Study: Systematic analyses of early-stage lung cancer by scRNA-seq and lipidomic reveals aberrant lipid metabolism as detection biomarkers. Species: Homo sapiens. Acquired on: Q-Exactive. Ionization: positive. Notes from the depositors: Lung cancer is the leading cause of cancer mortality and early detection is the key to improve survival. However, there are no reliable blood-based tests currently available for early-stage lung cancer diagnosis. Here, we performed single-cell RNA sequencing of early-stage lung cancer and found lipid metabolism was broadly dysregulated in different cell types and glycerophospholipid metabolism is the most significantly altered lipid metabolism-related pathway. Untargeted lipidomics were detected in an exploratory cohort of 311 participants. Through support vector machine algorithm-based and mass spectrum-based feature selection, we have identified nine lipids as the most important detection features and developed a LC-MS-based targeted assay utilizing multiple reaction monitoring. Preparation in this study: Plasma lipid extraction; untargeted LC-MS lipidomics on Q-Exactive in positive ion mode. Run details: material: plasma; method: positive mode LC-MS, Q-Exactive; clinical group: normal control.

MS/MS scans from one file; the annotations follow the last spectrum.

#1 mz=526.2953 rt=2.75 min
59.0614 63, 67.0552 22 C5H7+, 71.0863 8 C5H11+, 79.0552 24 C6H7+, 81.0707 18 C6H9+, 88.1126 12 C5H14N+, 89.0604 8, 91.0550 20 C7H7+, 93.0706 21 C7H9+, 95.0863 13 C7H11+, 105.0704 10 C8H9+, 119.0859 10 C9H11+, 385.2747 100, 386.2777 22
#2 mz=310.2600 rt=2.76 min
57.0707 15 C4H9+, 59.0501 44 C3H7O+, 67.0551 7 C5H7+, 69.0708 14 C5H9+, 81.0707 9 C6H9+, 83.0861 4, 87.0450 15 C4H7O2+, 103.0761 100 C5H11O2+, 107.0859 4, 109.1017 7 C8H13+, 131.1070 15 C7H15O2+ (C8H21NO3 lost), 175.1334 6, 209.1180 7, 237.1129 4
#3 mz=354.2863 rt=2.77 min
59.0501 22 C3H7O+, 87.0448 12 C4H7O2+, 101.0969 3, 103.0760 100 C5H11O2+, 104.0793 4, 119.0708 3, 175.1333 7 C9H19O3+ (C8H21NO3 lost)
#4 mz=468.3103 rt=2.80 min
59.0614 13, 60.0818 5 C3H10N+, 86.0973 21 C5H12N+, 104.1077 44 C5H14NO+, 125.0003 10 C2H6O4P+, 184.0739 100 C5H15NO4P+, 185.0778 3, 450.2996 5 C22H45NO6P+ (H2O lost), 468.3102 30 C22H47NO7P+ precursor
#5 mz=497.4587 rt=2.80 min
57.0709 77 C4H9+, 59.0613 58, 71.0864 100 C5H11+, 85.1020 64 C6H13+, 88.1128 19, 91.9298 9, 99.1178 15 C7H15+, 101.0604 44 C5H9O2+, 102.1285 10, 111.0446 38 C6H7O2+, 129.0551 52 C6H9O3+, 147.0657 39 C6H11O4+, 297.2440 25 C18H33O3+, 311.2585 11 C19H35O3+ (C12H26O lost)
#6 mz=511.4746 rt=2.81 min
57.0709 75 C4H9+, 59.0613 85, 71.0864 100 C5H11+, 85.1020 67 C6H13+, 88.1129 19, 91.9295 10, 101.0604 40 C5H9O2+, 102.1285 11, 104.1076 14, 111.0447 30 C6H7O2+, 129.0551 40 C6H9O3+, 147.0659 30 C6H11O4+, 184.0740 14, 311.2589 27 C19H35O3+
#7 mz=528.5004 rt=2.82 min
57.0708 63 C4H9+, 59.0613 96, 71.0864 100 C5H11+, 85.1020 62 C6H13+, 88.1128 21, 101.0604 45 C5H9O2+, 102.1283 11, 111.0447 38 C6H7O2+, 129.0551 37 C6H9O3+, 132.9054 10, 147.0656 24 C6H11O4+, 311.2586 49, 329.2694 15 C19H37O4+ (C13H29N lost), 511.4728 18 C32H63O4+ (NH3 lost)
#8 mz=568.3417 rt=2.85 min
59.0613 6, 60.0817 4 C3H10N+, 86.0972 20 C5H12N+, 104.1077 12 C5H14NO+, 125.0003 12 C2H6O4P+, 184.0738 100 C5H15NO4P+, 185.0774 3, 568.3412 11 C30H51NO7P+ precursor
#9 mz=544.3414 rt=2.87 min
60.0817 4, 86.0972 19 C5H12N+, 104.1077 14 C5H14NO+, 125.0002 10 C2H6O4P+, 184.0738 100 C5H15NO4P+, 544.3414 15 C28H51NO7P+ precursor
#10 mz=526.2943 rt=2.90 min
59.0614 33, 67.0552 25 C5H7+, 79.0551 21 C6H7+, 81.0707 18 C6H9+, 91.0550 24 C7H7+, 93.0707 19 C7H9+, 95.0864 11 C7H11+, 105.0706 13 C8H9+, 107.0864 9 C8H11+, 119.0859 10 C9H11+, 131.0860 8 C10H11+, 133.1012 7 C10H13+, 385.2746 100, 386.2781 18
#11 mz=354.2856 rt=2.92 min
59.0501 21 C3H7O+, 87.0448 12 C4H7O2+, 101.0968 3, 103.0760 100 C5H11O2+, 104.0793 4, 119.0707 3, 175.1332 6 C9H19O3+ (C8H21NO3 lost)
#12 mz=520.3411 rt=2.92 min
60.0817 4, 86.0972 17 C5H12N+, 104.1077 17 C5H14NO+, 125.0004 9 C2H6O4P+, 184.0739 100 C5H15NO4P+, 185.0773 4, 520.3417 17 C26H51NO7P+ precursor

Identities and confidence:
1 (526.2953): LPE 22:6, C27H44NO7P, [M+H]+; lysophosphatidylethanolamine by its class-specific fragments.
2 (310.2600): Likely formula C15H32O5 ([M+NH4]+, ion C15H36NO5+). Estimated probability 0.95.
Ranked candidates for C15H32O5 [M+NH4]+: 19% CCCCOCCOCCOCOCCOCCCC (in silico); 81% other
3 (354.2863): Likely formula C17H36O6 ([M+NH4]+, ion C17H40NO6+). Estimated probability 0.95.
Ranked candidates for C17H36O6 [M+NH4]+: 42% CCCCOCCOCCOCOCCOCCOCCCC; 58% other
4 (468.3103): Lipid: LPC 14:0 (C22H46NO7P, [M+H]+).
5 (497.4587): Ion formula C31H61O4+; adduct and structure open. Likely class: Fatty Acyls.
6 (511.4746): Ion formula C32H63O4+; adduct and structure open. Likely class: Fatty Acyls.
7 (528.5004): Ion formula C32H66NO4+; adduct and structure open. Likely class: Fatty Acyls.
8 (568.3417): Fragments are those of a lysophosphatidylcholine. Mass fits LPC 22:6, C30H50NO7P, as [M+H]+.
9 (544.3414): Level 3: LPC 20:4 | C28H50NO7P | [M+H]+.
10 (526.2943): Fragments are those of a lysophosphatidylethanolamine. Mass fits LPE 22:6, C27H44NO7P, as [M+H]+.
11 (354.2856): Likely formula C17H36O6 ([M+NH4]+, ion C17H40NO6+). Estimated probability 0.95.
Ranked candidates for C17H36O6 [M+NH4]+: 42% CCCCOCCOCCOCOCCOCCOCCCC; 58% other
12 (520.3411): Level 3: LPC 18:2 | C26H50NO7P | [M+H]+.
